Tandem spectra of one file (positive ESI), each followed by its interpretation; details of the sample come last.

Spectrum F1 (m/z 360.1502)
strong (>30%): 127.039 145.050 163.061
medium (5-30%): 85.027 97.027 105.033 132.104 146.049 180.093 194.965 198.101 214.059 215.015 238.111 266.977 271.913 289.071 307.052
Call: Composition C12H26NO11+; not identified further. Confidence 1.00. RT = 0.4 min.
Assigned peaks: 85.027 = C4H5O2+; 97.027 = C5H5O2+; 105.033 = C7H5O+; 127.039 = C6H7O3+; 145.050 = C6H9O4+; 163.061 = C6H11O5+

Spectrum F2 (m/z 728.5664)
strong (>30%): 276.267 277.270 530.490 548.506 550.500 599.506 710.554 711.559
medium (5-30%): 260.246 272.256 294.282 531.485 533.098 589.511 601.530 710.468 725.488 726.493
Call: Composition C41H78NO9+; not identified further. Likely class: Sphingolipids. Confidence 0.92. RT = 12.0 min.
Assigned peaks: 272.256 = C16H34NO2+; 276.267 = C19H34N+; 548.506 = C35H66NO3+; 550.500 = C38H64NO+; 599.506 = C39H67O4+; 710.554 = C41H76NO8+

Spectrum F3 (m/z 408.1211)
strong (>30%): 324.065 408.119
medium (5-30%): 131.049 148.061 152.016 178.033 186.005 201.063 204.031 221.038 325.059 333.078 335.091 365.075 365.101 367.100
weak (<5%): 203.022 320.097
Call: C16H21F3N3O4S+ fits the precursor and fragments; [M+H]+ of C16H20F3N3O4S. Structure not assigned. RT = 3.2 min.
Assigned peaks: 148.061 = C5H10NO4+; 201.063 = C9H8F3N2+; 333.078 = C15H16F3O3S+; 335.091 = C15H18F3O3S+; 365.075 = C14H16F3N2O4S+; 408.119 = C16H21F3N3O4S+ (precursor)

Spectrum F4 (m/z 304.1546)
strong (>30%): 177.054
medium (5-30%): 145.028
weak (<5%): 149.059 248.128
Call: Composition C17H22NO4+; not identified further. Confidence 0.99. RT = 1.8 min.
Assigned peaks: 145.028 = C9H5O2+; 149.059 = C9H9O2+; 177.054 = C10H9O3+; 248.128 = C14H18NO3+

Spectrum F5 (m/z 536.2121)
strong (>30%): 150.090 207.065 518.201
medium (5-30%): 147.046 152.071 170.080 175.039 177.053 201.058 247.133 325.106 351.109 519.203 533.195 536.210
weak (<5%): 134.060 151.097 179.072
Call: C26H34NO11+; most likely C26H33NO11 as [M+H]+. No structure assigned. Likely class: Cinnamic acids and derivatives. Confidence 0.90. RT = 2.1 min.
Ranked candidates for C26H33NO11 [M+H]+: CNCC(O)c1ccc(OC2OC(COC(=O)C=Cc3cc(OC)c(O)c(OC)c3)C(O)C(O)C2O)cc1 (in silico) 0.14; none of these 0.86
Assigned peaks: 134.060 = C8H8NO+; 150.090 = C9H12NO+; 151.097 = C6H15O4+; 152.071 = C8H10NO2+; 170.080 = C8H12NO3+; 175.039 = C10H7O3+; 207.065 = C11H11O4+; 247.133 = C15H19O3+; 325.106 = C19H17O5+; 351.109 = C17H19O8+; 518.201 = C26H32NO10+; 536.210 = C26H34NO11+ (precursor)

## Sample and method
Source: Citrus sinensis
Mass spectrometer: maXis 4G
Preparation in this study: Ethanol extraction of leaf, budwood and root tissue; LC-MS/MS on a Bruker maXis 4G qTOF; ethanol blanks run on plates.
Disease rating: 5
Strain: Valencia scion
Genotype: rootstock Swingle
Extract: ethanol
Material: Budwood
Setting: orchard grove
Health: Sick
Dataset: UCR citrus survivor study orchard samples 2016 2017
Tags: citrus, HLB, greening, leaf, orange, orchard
